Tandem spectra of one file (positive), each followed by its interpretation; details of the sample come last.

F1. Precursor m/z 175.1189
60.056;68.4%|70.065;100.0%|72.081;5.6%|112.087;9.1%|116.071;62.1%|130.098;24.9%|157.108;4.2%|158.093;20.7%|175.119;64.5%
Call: Putatively Arginine (C6H14N4O2, [M+H]+): N=C(N)NCCCC(N)C(=O)O. Eluted at 0.2 min.
Peaks: 70.065 C4H8N+; 72.081 C4H10N+; 112.087 C5H10N3+ (loss of CH5NO2); 116.071 C5H10NO2+ from *CCCC(N)C(=O)O; 130.098 C5H12N3O+ (loss of CH3NO); 157.108 C6H13N4O+ (loss of H2O); 158.093 C6H12N3O2+ (loss of NH3); 175.119 C6H15N4O2+ (precursor)

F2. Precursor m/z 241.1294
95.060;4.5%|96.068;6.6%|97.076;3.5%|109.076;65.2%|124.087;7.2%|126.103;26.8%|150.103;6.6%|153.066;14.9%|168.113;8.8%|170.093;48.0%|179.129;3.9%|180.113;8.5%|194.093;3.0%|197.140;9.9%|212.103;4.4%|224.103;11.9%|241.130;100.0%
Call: Anserine, C10H16N4O3, [M+H]+, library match (level 2). SMILES Cn1cncc1CC(NC(=O)CCN)C(=O)O Stereochemistry is not determined. Class: Peptidomimetics. Eluted at 0.2 min.
Peaks: 95.060 C5H7N2+ from *Cc1cncn1C; 97.076 C5H9N2+ from *Cc1cncn1C; 109.076 C6H9N2+; 124.087 C6H10N3+; 126.103 C6H12N3+; 150.103 C8H12N3+ (loss of C2H5NO3); 153.066 C7H9N2O2+ from *C(Cc1cncn1C)C(=O)O; 168.113 C8H14N3O+ (loss of C2H3NO2); 170.093 C7H12N3O2+ from *NC(Cc1cncn1C)C(=O)O; 179.129 C9H15N4+ (loss of CH2O3); 180.113 C9H14N3O+ (loss of CH3NO2); 194.093 C9H12N3O2+ (loss of CH5NO); 197.140 C9H17N4O+ (loss of CO2); 212.103 C9H14N3O3+ (loss of CH3N); 224.103 C10H14N3O3+ (loss of NH3); 241.130 C10H17N4O3+ (precursor)

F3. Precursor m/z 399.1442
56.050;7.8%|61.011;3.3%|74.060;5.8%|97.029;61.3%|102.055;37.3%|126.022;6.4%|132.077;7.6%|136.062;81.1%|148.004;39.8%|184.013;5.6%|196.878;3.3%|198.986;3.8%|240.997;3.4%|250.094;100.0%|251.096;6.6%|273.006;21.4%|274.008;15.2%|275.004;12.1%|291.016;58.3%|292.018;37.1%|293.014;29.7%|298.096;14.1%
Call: Formula C15H22N6O5S, ion [M+H]+. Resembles S-adenosyl-L-methionine (C[S+](CCC(N)C(=O)[O-])CC1OC(n2cnc3c(N)ncnc32)C(O)C1O) but not peak for peak; possibly an isomer. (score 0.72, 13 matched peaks). Eluted at 0.3 min.
Peaks: 56.050 C3H6N+; 61.011 C2H5S+; 74.060 C3H8NO+; 97.029 C5H5O2+; 102.055 C4H8NO2+; 136.062 C5H6N5+; 250.094 C10H12N5O3+; 298.096 C11H16N5O3S+

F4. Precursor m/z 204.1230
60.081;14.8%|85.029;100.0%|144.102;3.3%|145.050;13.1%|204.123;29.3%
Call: Level 2: Acetylcarnitine | C9H18NO4 | [M]+ | CC(=O)OC(CC(=O)O)C[N+](C)(C)C In shorthand, CAR 2:0. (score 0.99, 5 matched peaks). Eluted at 0.3 min.
Peaks: 60.081 C3H10N+ protonated trimethylamine; 85.029 C4H5O2+ acylcarnitine marker; 144.102 C7H14NO2+ (loss of C2H4O2); 145.050 C6H9O4+ from *CC(CC(=O)O)OC(C)=O; 204.123 C9H18NO4+ (precursor)

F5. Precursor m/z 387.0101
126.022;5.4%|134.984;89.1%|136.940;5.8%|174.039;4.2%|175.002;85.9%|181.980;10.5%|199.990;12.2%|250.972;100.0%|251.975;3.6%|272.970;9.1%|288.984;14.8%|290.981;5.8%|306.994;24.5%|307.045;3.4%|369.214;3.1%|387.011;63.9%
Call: Not annotated. Eluted at 0.3 min.

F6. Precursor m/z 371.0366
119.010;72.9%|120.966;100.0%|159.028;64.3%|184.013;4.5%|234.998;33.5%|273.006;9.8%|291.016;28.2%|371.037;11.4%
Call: Putatively Inosine-5'-monophosphate (C10H13N4O8P, [M+Na]+): n1cnc(O)c2ncn(C3OC(COP(=O)(O)O)C(O)C3O)c12. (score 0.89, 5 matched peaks). Eluted at 0.3 min.
Peaks: 119.010 C5H4NaO2+; 159.028 C5H4N4NaO+; 371.037 C10H13N4NaO8P+ (precursor)

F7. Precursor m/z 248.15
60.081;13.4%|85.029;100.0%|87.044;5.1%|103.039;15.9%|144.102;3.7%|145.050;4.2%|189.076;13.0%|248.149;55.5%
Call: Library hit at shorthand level: CAR 4:0;O | C11H21NO5 | [M+H]+. The places of the oxygens and of any double bond are not determined. Belongs to acylcarnitine. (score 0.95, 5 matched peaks). Eluted at 0.3 min.
Peaks: 60.081 C3H10N+; 85.029 C4H5O2+; 103.039 C4H7O3+; 144.102 C7H14NO2+; 189.076 C8H13O5+ (loss of C3H9N); 248.149 C11H22NO5+ (precursor)

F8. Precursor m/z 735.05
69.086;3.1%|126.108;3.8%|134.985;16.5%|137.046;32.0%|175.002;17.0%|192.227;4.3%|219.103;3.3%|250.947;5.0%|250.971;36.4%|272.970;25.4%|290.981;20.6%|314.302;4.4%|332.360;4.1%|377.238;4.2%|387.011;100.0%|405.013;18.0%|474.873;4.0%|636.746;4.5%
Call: Unknown. Eluted at 0.3 min.

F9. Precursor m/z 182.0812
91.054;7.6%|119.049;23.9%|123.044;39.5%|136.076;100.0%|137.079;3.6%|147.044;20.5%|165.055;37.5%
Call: [M+H]+, C9H11NO3, NC(Cc1ccc(O)cc1)C(=O)O, Tyrosine [level 2]. Compound class: Carboxylic acids and derivatives. Eluted at 0.3 min.
Peaks: 91.054 C7H7+ (loss of C2H5NO3); 119.049 C8H7O+ (loss of CH5NO2); 123.044 C7H7O2+ (loss of C2H5NO); 136.076 C8H10NO+ (loss of CH2O2); 147.044 C9H7O2+ (loss of H2O + NH3); 165.055 C9H9O3+ (loss of NH3)

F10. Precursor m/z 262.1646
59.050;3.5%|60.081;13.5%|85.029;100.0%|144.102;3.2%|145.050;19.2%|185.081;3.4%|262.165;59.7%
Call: CAR 5:0;O, C12H23NO5, [M+H]+; acylcarnitine by its class-specific fragments. Eluted at 0.4 min.
Peaks: 60.081 C3H10N+; 85.029 C4H5O2+; 145.050 C6H9O4+; 262.165 C12H24NO5+ (precursor)

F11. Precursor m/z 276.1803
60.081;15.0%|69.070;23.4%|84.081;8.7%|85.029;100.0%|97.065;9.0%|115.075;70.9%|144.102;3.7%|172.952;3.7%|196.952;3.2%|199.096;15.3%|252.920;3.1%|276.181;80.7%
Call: Lipid: CAR 6:0;O (C13H25NO5, [M+H]+). Eluted at 0.5 min.
Peaks: 60.081 C3H10N+; 69.070 C5H9+; 84.081 C5H10N+; 85.029 C4H5O2+; 97.065 C6H9O+; 115.075 C6H11O2+; 199.096 C10H15O4+ (loss of C3H11NO); 276.181 C13H26NO5+ (precursor)

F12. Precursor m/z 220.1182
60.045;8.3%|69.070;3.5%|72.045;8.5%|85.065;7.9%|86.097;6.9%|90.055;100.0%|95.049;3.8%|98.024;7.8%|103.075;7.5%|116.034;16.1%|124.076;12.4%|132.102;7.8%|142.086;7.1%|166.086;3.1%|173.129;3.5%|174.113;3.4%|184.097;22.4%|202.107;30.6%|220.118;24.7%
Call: Putatively pantothenic acid (C9H17NO5, [M+H]+): CC(C)(CO)C(O)C(=O)NCCC(=O)O. Belongs to Organic oxygen compounds / Organooxygen compounds. Eluted at 0.5 min.
Peaks: 69.070 C5H9+; 72.045 C3H6NO+; 85.065 C5H9O+; 86.097 C5H12N+; 90.055 C3H8NO2+; 95.049 C6H7O+; 98.024 C4H4NO2+; 103.075 C5H11O2+ from *C(O)C(C)(C)CO; 116.034 C4H6NO3+ from *C(=O)NCCC(=O)O; 124.076 C7H10NO+ (loss of C2H8O4); 142.086 C7H12NO2+ (loss of C2H6O3); 166.086 C9H12NO2+ (loss of 3 H2O); 174.113 C8H16NO3+ (loss of CH2O2); 184.097 C9H14NO3+ (loss of 2 H2O); 202.107 C9H16NO4+ (loss of H2O); 220.118 C9H18NO5+ (precursor)

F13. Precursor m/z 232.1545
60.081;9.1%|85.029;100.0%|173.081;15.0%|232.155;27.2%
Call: Lipid: CAR 4:0 (C11H21NO4, [M+H]+). Eluted at 0.5 min.
Peaks: 60.081 C3H10N+; 85.029 C4H5O2+; 173.081 C8H13O4+ (loss of C3H9N); 232.155 C11H22NO4+ (precursor)

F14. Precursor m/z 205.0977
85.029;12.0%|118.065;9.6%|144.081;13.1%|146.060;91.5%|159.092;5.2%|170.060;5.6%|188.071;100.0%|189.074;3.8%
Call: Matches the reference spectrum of Tryptophan. Formula C11H12N2O2, ion [M+H]+, structure c12ccccc1c(CC(N)C(=O)O)c[nH]2. The isomer O=C(O)CNCc1c[nH]c2ccccc12 fits about as well. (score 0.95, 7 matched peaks). Eluted at 0.8 min.
Peaks: 118.065 C8H8N+ (loss of C3H5NO2); 144.081 C10H10N+ (loss of CH3NO2); 146.060 C9H8NO+ (loss of C2H5NO); 159.092 C10H11N2+ (loss of CH2O2); 170.060 C11H8NO+ (loss of H2O + NH3); 188.071 C11H10NO2+ (loss of NH3)

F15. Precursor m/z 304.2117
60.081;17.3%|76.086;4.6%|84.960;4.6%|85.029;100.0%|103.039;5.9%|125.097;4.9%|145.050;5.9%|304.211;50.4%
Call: Fragments are those of a acylcarnitine. Mass fits CAR 8:0;O, C15H29NO5, as [M+H]+. Eluted at 2.9 min.
Peaks: 60.081 C3H10N+; 85.029 C4H5O2+; 103.039 C4H7O3+; 125.097 C8H13O+; 145.050 C6H9O4+; 304.211 C15H30NO5+ (precursor)

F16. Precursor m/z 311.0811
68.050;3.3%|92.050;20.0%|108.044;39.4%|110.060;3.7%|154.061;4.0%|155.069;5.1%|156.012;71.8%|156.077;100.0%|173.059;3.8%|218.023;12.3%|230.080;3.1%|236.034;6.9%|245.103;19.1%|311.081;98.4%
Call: [M+H]+ of Sulfadimethoxine (C12H14N4O4S); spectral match. COc1cc(NS(=O)(=O)c2ccc(N)cc2)nc(OC)n1 The isomer Sulfadoxine (COc1ncnc(NS(=O)(=O)c2ccc(N)cc2)c1OC) fits about as well. Class: Benzenoids > Benzene and substituted derivatives. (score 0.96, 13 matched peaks). Eluted at 3.6 min.
Peaks: 92.050 C6H6N+; 108.044 C6H6NO+; 110.060 C6H8NO+; 154.061 C6H8N3O2+; 156.012 C6H6NO2S+; 156.077 C6H10N3O2+; 218.023 C6H8N3O4S+ (loss of C6H7N); 245.103 C12H13N4O2+ (loss of H2O2S); 311.081 C12H15N4O4S+ (precursor)

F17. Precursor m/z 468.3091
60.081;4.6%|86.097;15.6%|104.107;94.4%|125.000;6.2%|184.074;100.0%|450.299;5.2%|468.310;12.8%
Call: [M+H]+ of LPC 14:0, C22H46NO7P (rule-based lipid annotation). Eluted at 5.6 min.
Peaks: 60.081 C3H10N+; 86.097 C5H12N+; 104.107 C5H14NO+; 125.000 C2H6O4P+; 184.074 C5H15NO4P+; 450.299 C22H45NO6P+ (loss of H2O); 468.310 C22H47NO7P+ (precursor)

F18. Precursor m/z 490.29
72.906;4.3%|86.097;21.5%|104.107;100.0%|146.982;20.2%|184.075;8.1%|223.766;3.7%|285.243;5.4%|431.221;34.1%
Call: [M+Na]+ of LPC 14:0, C22H46NO7P; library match, given at the level the spectrum supports. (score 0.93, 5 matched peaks). Eluted at 5.6 min.
Peaks: 86.097 C5H12N+; 104.107 C5H14NO+; 146.982 C2H5NaO4P+; 285.243 C17H33O3+

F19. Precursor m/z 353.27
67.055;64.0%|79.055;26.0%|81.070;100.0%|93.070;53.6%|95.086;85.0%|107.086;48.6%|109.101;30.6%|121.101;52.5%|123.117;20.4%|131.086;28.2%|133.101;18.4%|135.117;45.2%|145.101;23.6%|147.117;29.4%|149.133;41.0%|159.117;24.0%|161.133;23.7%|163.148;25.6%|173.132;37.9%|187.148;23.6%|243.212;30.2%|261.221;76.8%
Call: C21H36O4, seen as [M+H]+: MG 18:3. The chain is known only by its carbons and double bonds. Eluted at 5.8 min.
Peaks: 67.055 C5H7+; 79.055 C6H7+; 81.070 C6H9+; 93.070 C7H9+; 95.086 C7H11+; 107.086 C8H11+; 109.101 C8H13+; 121.101 C9H13+; 123.117 C9H15+; 131.086 C10H11+; 133.101 C10H13+; 135.117 C10H15+; 145.101 C11H13+; 147.117 C11H15+; 149.133 C11H17+; 159.117 C12H15+; 161.133 C12H17+; 163.148 C12H19+; 173.132 C13H17+; 187.148 C14H19+; 243.212 C18H27+; 261.221 C18H29O+ (loss of C3H8O3)

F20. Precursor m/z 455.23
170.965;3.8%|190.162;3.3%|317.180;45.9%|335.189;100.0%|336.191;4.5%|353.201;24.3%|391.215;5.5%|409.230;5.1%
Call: No confident match or formula. Eluted at 5.8 min.

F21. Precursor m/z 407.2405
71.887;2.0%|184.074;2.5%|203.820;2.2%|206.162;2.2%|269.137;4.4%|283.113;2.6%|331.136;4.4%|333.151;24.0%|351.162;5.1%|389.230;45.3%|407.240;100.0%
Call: No annotation. Eluted at 5.9 min.

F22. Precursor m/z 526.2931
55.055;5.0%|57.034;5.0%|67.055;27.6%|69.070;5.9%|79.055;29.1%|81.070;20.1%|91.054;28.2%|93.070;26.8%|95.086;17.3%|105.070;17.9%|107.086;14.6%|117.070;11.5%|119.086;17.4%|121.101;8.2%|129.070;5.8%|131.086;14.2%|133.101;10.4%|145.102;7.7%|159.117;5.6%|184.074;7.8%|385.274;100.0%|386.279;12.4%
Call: Precursor ion composition C27H45NO7P+; no structure assigned. Eluted at 5.9 min.
Peaks: 55.055 C4H7+; 57.034 C3H5O+; 67.055 C5H7+; 69.070 C5H9+; 79.055 C6H7+; 81.070 C6H9+; 91.054 C7H7+; 93.070 C7H9+; 95.086 C7H11+; 105.070 C8H9+; 107.086 C8H11+; 117.070 C9H9+; 119.086 C9H11+; 121.101 C9H13+; 129.070 C10H9+; 131.086 C10H11+; 133.101 C10H13+; 145.102 C11H13+; 159.117 C12H15+; 184.074 C5H15NO4P+; 385.274 C25H37O3+

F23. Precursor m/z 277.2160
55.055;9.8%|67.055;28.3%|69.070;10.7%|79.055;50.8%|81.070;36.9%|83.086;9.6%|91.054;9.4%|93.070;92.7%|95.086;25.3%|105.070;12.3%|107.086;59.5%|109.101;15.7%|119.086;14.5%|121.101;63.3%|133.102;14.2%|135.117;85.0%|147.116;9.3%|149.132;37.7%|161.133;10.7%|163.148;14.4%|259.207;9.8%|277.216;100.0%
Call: FA 18:3;O, C18H30O3, [M+H-H2O]+ (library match). Only the carbons, unsaturation and extra oxygens of the chain are known. Compound class: fatty acid. Eluted at 6.0 min.
Peaks: 55.055 C4H7+; 67.055 C5H7+; 69.070 C5H9+; 79.055 C6H7+; 81.070 C6H9+; 83.086 C6H11+; 91.054 C7H7+; 93.070 C7H9+; 95.086 C7H11+; 105.070 C8H9+; 107.086 C8H11+; 109.101 C8H13+; 119.086 C9H11+; 121.101 C9H13+; 133.102 C10H13+; 135.117 C10H15+; 147.116 C11H15+; 149.132 C11H17+; 161.133 C12H17+; 163.148 C12H19+; 259.207 C18H27O+ (loss of H2O); 277.216 C18H29O2+ (precursor)

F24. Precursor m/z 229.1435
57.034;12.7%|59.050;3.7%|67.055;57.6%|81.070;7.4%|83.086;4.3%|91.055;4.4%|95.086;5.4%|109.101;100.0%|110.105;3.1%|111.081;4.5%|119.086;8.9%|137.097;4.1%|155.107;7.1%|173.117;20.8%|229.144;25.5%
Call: Not annotated. Eluted at 6.0 min.

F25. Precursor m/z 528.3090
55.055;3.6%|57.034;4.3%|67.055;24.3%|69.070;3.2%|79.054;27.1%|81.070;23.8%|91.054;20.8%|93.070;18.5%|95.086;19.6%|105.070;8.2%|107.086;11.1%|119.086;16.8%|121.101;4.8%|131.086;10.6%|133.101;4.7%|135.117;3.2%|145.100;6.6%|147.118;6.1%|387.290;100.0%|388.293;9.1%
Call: lysophosphatidylethanolamine; LPE 22:5; C27H46NO7P; [M+H]+. Eluted at 6.1 min.
Peaks: 57.034 C3H5O+; 67.055 C5H7+; 79.054 C6H7+; 81.070 C6H9+; 91.054 C7H7+; 93.070 C7H9+; 95.086 C7H11+; 105.070 C8H9+; 107.086 C8H11+; 119.086 C9H11+; 121.101 C9H13+; 131.086 C10H11+; 133.101 C10H13+; 387.290 C25H39O3+

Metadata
Organism or sample type: Mus musculus
Acquired on: Q Exactive
Preparation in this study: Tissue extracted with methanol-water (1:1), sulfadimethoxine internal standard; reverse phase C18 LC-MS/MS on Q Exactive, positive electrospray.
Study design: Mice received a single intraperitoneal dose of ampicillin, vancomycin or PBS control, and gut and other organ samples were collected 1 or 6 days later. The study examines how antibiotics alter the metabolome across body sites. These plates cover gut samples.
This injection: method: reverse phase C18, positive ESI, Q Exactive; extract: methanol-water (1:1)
Project: ABX 3D Mouse Plates 1-16
